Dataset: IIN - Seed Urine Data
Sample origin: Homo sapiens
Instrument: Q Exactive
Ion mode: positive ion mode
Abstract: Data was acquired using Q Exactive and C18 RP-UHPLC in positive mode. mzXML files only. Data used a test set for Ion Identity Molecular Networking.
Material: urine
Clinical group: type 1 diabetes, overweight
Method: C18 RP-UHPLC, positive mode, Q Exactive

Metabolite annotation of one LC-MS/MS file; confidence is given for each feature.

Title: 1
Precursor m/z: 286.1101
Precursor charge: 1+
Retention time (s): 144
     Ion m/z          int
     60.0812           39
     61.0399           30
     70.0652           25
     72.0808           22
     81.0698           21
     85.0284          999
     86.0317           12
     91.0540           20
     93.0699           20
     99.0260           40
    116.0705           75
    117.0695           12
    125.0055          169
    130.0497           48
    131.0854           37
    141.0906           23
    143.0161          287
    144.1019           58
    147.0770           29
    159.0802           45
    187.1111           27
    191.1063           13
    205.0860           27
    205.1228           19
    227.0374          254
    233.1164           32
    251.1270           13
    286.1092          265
Ion formula C13H20NO4S+; adduct and structure open. (p = 0.93).
Annotated peaks: 85.0284 C4H5O2+; 99.0260 C5H7S+; 116.0705 C5H10NO2+; 125.0055 C6H5OS+; 130.0497 C5H8NO3+; 143.0161 C6H7O2S+; 144.1019 C7H14NO2+; 159.0802 C11H11O+; 227.0374 C10H11O4S+ loss of C3H9N; 286.1092 C13H20NO4S+ (precursor)

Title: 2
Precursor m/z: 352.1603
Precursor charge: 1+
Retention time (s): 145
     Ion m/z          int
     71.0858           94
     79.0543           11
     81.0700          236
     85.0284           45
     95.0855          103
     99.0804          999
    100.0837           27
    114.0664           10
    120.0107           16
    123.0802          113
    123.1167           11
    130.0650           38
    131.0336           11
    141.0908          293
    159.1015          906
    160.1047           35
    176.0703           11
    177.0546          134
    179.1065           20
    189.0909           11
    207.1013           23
Likely formula C14H22O9 ([M+NH4]+, ion C14H26NO9+). (p = 0.98).
Annotated peaks: 71.0858 C5H11+; 81.0700 C6H9+; 85.0284 C4H5O2+; 95.0855 C7H11+; 99.0804 C6H11O+; 123.0802 C8H11O+; 141.0908 C8H13O2+; 159.1015 C8H15O3+; 177.0546 C10H9O3+

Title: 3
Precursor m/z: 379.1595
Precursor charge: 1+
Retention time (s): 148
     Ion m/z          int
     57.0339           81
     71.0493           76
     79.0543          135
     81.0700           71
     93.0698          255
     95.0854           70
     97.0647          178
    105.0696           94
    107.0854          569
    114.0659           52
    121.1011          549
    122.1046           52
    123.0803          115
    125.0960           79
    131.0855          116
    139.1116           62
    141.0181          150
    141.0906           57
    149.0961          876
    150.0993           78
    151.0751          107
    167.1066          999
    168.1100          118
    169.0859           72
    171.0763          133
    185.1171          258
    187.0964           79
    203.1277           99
Ion formula C16H27O10+; adduct and structure open. (p = 0.98).
Annotated peaks: 57.0339 C3H5O+; 71.0493 C4H7O+; 79.0543 C6H7+; 81.0700 C6H9+; 93.0698 C7H9+; 95.0854 C7H11+; 97.0647 C6H9O+; 105.0696 C8H9+; 107.0854 C8H11+; 121.1011 C9H13+; 123.0803 C8H11O+; 125.0960 C8H13O+; 131.0855 C10H11+; 139.1116 C9H15O+; 141.0181 C6H5O4+; 141.0906 C8H13O2+; 149.0961 C10H13O+; 151.0751 C9H11O2+; 167.1066 C10H15O2+; 169.0859 C9H13O3+; 185.1171 C10H17O3+; 187.0964 C9H15O4+; 203.1277 C10H19O4+
